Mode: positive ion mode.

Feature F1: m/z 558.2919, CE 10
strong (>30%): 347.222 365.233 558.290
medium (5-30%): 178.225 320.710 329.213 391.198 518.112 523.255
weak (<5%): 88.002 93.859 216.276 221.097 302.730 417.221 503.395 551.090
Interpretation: Ion C27H44NO11+, likely [M+NH4]+ of C27H40O11; structure open. Estimated probability 0.93.
Peak assignments: 221.097 C16H13O+; 347.222 C21H31O4+; 365.233 C21H33O5+; 391.198 C21H29NO6+•; 523.255 C27H39O10+ (H2O + NH3 lost); 558.290 precursor
Possible structures for C27H40O11 [M+NH4]+ (probability): CC12CCC(O)CC1CCC1C2C(=O)CC2(C)C1CCC2(O)C(=O)COC1OC(C(=O)O)C(O)C(O)C1O 0.05; CC12CCC(OC3OC(C(=O)O)C(O)C(O)C3O)CC1CCC1C2C(=O)CC2(C)C1CCC2(O)C(=O)CO 0.05; something else 0.90

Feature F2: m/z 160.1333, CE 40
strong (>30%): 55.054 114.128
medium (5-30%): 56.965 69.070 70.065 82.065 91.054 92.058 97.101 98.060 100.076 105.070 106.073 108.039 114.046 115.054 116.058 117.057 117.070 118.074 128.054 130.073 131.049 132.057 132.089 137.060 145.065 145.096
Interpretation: Composition C8H18NO2+; not identified further. Class: Carboxylic acids and derivatives. Possibly formed in the source. Estimated probability 1.00.
Peak assignments: 55.054 C4H7+; 69.070 C5H9+ (C3H9NO2 lost); 70.065 C4H8N+ (C4H10O2 lost); 82.065 C5H8N+ (C3H10O2 lost); 97.101 C7H13+ (CH5NO2 lost); 98.060 C5H8NO+ (C3H10O lost); 100.076 C5H10NO+ (C3H8O lost); 114.128 C7H16N+ (CH2O2 lost)

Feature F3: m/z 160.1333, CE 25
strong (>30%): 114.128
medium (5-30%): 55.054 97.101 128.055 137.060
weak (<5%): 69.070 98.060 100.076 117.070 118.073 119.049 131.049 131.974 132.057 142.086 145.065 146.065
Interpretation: Composition C8H18NO2+; not identified further. Possibly formed in the source. Estimated probability 1.00.
Peak assignments: 55.054 C4H7+; 97.101 C7H13+ (CH5NO2 lost); 100.076 C5H10NO+ (C3H8O lost); 114.128 C7H16N+ (CH2O2 lost)

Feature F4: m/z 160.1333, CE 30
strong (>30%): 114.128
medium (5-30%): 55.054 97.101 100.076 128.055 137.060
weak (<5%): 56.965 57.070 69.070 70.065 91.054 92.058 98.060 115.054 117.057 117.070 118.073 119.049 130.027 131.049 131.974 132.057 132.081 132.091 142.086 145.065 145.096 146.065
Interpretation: Composition C8H18NO2+; not identified further. Possibly formed in the source. Estimated probability 1.00.
Peak assignments: 55.054 C4H7+; 97.101 C7H13+ (CH5NO2 lost); 100.076 C5H10NO+ (C3H8O lost); 114.128 C7H16N+ (CH2O2 lost)

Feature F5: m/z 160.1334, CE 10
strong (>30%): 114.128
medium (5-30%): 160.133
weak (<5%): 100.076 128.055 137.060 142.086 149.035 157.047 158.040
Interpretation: Composition C8H18NO2+; not identified further. Possibly formed in the source. Estimated probability 1.00.
Peak assignments: 114.128 C7H16N+ (CH2O2 lost); 160.133 precursor

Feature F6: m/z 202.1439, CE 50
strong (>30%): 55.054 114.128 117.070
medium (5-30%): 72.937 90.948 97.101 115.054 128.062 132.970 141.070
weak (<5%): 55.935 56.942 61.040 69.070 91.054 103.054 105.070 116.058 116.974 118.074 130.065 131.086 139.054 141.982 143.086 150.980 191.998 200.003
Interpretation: Ion C10H20NO3+, likely [M+H]+ of C10H19NO3; structure open. Estimated probability 0.99.
Peak assignments: 55.054 C4H7+; 69.070 C5H9+; 97.101 C7H13+; 114.128 C7H16N+ (C3H4O3 lost); 117.070 C9H9+ (CH11NO3 lost)
Possible structures for C10H19NO3 [M+H]+ (probability): N-Acetylaminooctanoic acid, CCCCCCC(NC(C)=O)C(=O)O 0.39; something else 0.61

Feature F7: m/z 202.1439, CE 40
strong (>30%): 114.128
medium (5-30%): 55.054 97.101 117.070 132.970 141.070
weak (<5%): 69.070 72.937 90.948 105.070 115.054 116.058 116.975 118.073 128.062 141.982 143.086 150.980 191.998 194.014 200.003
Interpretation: Ion C10H20NO3+, likely [M+H]+ of C10H19NO3; structure open. Class: Carboxylic acids and derivatives. Estimated probability 0.99.
Peak assignments: 55.054 C4H7+; 97.101 C7H13+; 114.128 C7H16N+ (C3H4O3 lost); 117.070 C9H9+ (CH11NO3 lost)
Possible structures for C10H19NO3 [M+H]+ (probability): N-Acetylaminooctanoic acid, CCCCCCC(NC(C)=O)C(=O)O 0.39; something else 0.61

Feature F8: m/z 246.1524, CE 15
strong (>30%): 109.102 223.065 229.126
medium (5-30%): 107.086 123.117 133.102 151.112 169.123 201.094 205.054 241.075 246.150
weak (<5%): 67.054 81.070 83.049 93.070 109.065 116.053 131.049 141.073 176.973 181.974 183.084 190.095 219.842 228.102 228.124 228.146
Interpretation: Composition C12H24NO2S+; not identified further. Estimated probability 0.97.
Peak assignments: 107.086 C8H11+; 109.102 C8H13+; 123.117 C9H15+; 133.102 C10H13+; 141.073 C8H13S+; 151.112 C10H15O+ (C2H9NOS lost); 169.123 C10H17O2+ (C2H7NS lost); 183.084 C10H15OS+ (C2H9NO lost); 201.094 C10H17O2S+ (C2H7N lost); 229.126 C12H21O2S+ (NH3 lost); 246.150 precursor

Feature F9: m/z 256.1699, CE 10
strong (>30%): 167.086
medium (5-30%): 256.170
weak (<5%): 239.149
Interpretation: Composition C17H22NO+; not identified further. Class: Benzene and substituted derivatives. Estimated probability 0.99.
Peak assignments: 167.086 C13H11+ (C4H11NO lost); 256.170 precursor

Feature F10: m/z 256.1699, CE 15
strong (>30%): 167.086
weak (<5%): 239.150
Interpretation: Composition C17H22NO+; not identified further. Estimated probability 0.99.
Peak assignments: 167.086 C13H11+ (C4H11NO lost)

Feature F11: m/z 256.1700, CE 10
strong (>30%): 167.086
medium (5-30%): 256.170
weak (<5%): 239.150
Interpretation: Composition C17H22NO+; not identified further. Class: Benzene and substituted derivatives. Estimated probability 0.99.
Peak assignments: 167.086 C13H11+ (C4H11NO lost); 256.170 precursor

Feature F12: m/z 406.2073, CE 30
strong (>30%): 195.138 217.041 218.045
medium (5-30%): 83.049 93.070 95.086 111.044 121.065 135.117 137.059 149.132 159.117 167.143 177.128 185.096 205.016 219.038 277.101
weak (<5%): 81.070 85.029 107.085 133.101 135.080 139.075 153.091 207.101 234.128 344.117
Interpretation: Composition C18H32NO9+; not identified further. Estimated probability 0.99.
Peak assignments: 83.049 C5H7O+; 93.070 C7H9+; 95.086 C7H11+; 111.044 C6H7O2+; 121.065 C8H9O+; 133.101 C10H13+; 135.080 C9H11O+; 135.117 C10H15+; 137.059 C8H9O2+; 149.132 C11H17+; 159.117 C12H15+; 167.143 C11H19O+; 177.128 C12H17O+; 185.096 C13H13O+; 195.138 C12H19O2+; 207.101 C12H15O3+; 218.045 C11H8NO4+

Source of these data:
Source given for the study: Homo sapiens
Dataset: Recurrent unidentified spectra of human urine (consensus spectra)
